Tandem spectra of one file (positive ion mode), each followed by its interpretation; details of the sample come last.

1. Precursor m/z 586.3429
strong (>30%): 209.1900 [C14H25O+] 227.2010 [C14H27O2+] 191.1807 127.0385 [C6H7O3+] 145.0488 [C6H9O4+] 135.1185
medium (5-30%): 210.1981 86.0325 153.1270 [C10H17O+] 149.1281
Which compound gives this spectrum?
Composition C26H52NO13+; not identified further. Estimated probability 0.99. Retention time: 6.0 min.

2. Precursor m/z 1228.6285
strong (>30%): 415.3199 [C27H43O3+] 869.4867 [C45H73O16+] 870.4876 417.3310 399.3253 [C27H43O2+] 397.3090 [C27H41O2+] 147.0639 416.3248 381.3133 [C27H41O+]
medium (5-30%): 169.1246
Identity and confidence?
Composition C57H98NO27+; not identified further. Class: Steroids and steroid derivatives. Estimated probability 0.93. Retention time: 5.4 min.

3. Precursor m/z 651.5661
strong (>30%): 115.0865 [C5H11N2O+] 651.5655 [precursor] 351.2989 [C21H39N2O2+] 395.3246 [C23H43N2O3+] 377.3154 [C23H41N2O2+] 369.3091 [C21H41N2O3+]
medium (5-30%): 378.3052 352.2872 [C24H36N2+•] 263.2393 397.3438 [C23H45N2O3+]
Best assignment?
Best ion formula, uncertain: C39H75N2O5+. Estimated probability 0.78. Retention time: 11.1 min.
Ranked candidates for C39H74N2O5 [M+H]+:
CCCCCCCCC=CCCCCCCCC(=O)OC(CCCCCCCC)CCCCCCC(=O)NC(CCCN)C(=O)O 0.19
CCCCCCC=CCCCCCCCC(=O)OC(CCCCCCCCC)CCCCCCCC(=O)NC(CCCN)C(=O)O 0.10
CCCCCCCCC=CCCCC(CCCCCCCC(=O)NC(CCCN)C(=O)O)OC(=O)CCCCCCCCCCC 0.04
CCCC=CCCCCCCCC(=O)OC(CCCCCCCCCCCC)CCCCCCCC(=O)NC(CCCN)C(=O)O 0.03
not listed 0.64

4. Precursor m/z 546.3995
strong (>30%): 291.2308 [C19H31O2+] 247.2046 [C17H27O+] 121.0647 [C8H9O+] 165.0913 [C10H13O2+] 89.0609 403.2310 [C20H35O8+] 273.2259 133.0852
medium (5-30%): 177.1111 292.2340
Annotation?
Composition C29H56NO8+; not identified further. Class: Phenol ethers. Estimated probability 0.97. Retention time: 9.4 min.

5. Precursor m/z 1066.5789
strong (>30%): 1031.5403 [C51H83O21+] 869.4833 253.1938 [C19H25+] 1032.5461 147.0669 867.4724 129.0535 [C6H9O3+] 271.2043 [C19H27O+] 415.3201 [C27H43O3+] 870.4919 [C37H76NO21+]
Best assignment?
Composition C51H88NO22+; not identified further. Class: Steroids and steroid derivatives. Estimated probability 1.00. Retention time: 5.7 min.

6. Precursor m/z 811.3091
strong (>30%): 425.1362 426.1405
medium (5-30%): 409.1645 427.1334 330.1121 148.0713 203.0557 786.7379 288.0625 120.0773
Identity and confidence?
No annotation. Retention time: 7.3 min.

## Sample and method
Source: Solanum tuberosum
Mass spectrometer: maXis Impact
Flesh color: Purple
Treatment: Steamed
Method: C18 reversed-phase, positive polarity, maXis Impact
Material: potato tuber
Strain: Purple Majesty
Study: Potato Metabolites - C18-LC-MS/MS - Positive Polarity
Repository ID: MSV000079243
